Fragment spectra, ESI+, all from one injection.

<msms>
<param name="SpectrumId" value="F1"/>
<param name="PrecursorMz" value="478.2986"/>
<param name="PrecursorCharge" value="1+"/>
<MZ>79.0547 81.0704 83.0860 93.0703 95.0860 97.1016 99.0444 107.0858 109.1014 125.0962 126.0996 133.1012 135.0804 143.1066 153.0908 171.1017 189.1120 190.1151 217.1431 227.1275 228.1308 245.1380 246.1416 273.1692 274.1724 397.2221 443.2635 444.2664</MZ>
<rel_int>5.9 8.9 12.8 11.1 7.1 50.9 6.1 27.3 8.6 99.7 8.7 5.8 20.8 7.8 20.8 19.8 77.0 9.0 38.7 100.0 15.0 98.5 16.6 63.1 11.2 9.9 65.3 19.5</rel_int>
<ion>"C6H7+" "C6H9+" "C6H11+" "C7H9+" "C7H11+" "C7H13+" "C5H7O2+" "C8H11+" "C8H13+" "C8H13O+" "" "C10H13+" "C9H11O+" "C8H15O2+" "C9H13O2+" "C9H15O3+" "C9H17O4+" "" "C11H21O4+" "C12H19O4+" "" "C12H21O5+" "" "C14H25O5+" "" "C21H33O7+ (loss of C2H11NO2)" "C23H39O8+ (loss of H2O + NH3)" ""</ion>
</msms>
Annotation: Ion C23H44NO9+, likely [M+NH4]+ of C23H40O9; structure open. Likely class: Glycerolipids. Estimated probability 0.98. tR 4.8 min.
Chance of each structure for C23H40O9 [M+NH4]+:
- CCOC(=O)CCCCCCCC(=O)OCC(O)COC(=O)CCCCCCCC(=O)O (in silico): 8%
- CCOC(=O)CCCCCCCC(=O)OCC(CO)OC(=O)CCCCCCCC(=O)O (in silico): 6%
- CCOC(=O)CCCCCCCC(=O)OC(CO)COC(=O)CCCCCCCC(=O)O (in silico): 3%
- not listed: 83%

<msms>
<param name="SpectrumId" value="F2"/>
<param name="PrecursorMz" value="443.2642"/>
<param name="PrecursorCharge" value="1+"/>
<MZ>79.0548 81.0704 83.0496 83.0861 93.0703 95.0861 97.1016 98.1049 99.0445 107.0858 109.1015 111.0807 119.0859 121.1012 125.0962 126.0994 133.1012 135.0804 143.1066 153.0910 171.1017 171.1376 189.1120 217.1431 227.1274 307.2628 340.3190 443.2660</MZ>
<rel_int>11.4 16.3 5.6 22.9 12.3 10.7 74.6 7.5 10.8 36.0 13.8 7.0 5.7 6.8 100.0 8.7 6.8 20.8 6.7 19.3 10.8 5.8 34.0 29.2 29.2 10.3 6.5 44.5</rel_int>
<ion>"C6H7+" "C6H9+" "C5H7O+" "C6H11+" "C7H9+" "C7H11+" "C7H13+" "" "C5H7O2+" "C8H11+" "C8H13+" "C7H11O+" "C9H11+" "C9H13+" "C8H13O+" "" "C10H13+" "C9H11O+" "C8H15O2+" "C9H13O2+" "C9H15O3+" "C10H19O2+" "C9H17O4+" "C11H21O4+" "C12H19O4+" "C20H35O2+ (loss of C3H4O6)" "" "C23H39O8+ precursor"</ion>
</msms>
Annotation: Ion formula C23H39O8+; adduct and structure open. Estimated probability 0.94. tR 4.9 min.

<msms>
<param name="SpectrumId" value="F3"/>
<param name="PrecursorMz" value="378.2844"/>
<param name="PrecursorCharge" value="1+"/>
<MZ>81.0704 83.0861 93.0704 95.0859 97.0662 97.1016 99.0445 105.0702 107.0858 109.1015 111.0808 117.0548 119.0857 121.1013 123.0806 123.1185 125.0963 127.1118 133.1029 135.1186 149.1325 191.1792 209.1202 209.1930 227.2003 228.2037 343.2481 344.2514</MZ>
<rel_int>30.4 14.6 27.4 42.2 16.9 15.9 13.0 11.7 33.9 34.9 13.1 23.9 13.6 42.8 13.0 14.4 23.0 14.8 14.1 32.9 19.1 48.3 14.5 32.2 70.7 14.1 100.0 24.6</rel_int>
<ion>"C6H9+" "C6H11+" "C7H9+" "C7H11+" "" "C7H13+" "C5H7O2+" "C8H9+" "C8H11+" "C8H13+" "C7H11O+" "C5H9O3+" "C9H11+" "C9H13+" "" "" "C8H13O+" "C8H15O+" "" "" "C11H17+" "C14H23+ (loss of C5H17NO6)" "" "" "C14H27O2+ (loss of C5H13NO4)" "" "C19H35O5+ (loss of H2O + NH3)" ""</ion>
</msms>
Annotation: Ion C19H40NO6+, likely [M+NH4]+ of C19H36O6; structure open. Estimated probability 0.98. tR 4.8 min.

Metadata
Source: Homo sapiens
MS platform: Q Exactive
Material: skin swab
Study: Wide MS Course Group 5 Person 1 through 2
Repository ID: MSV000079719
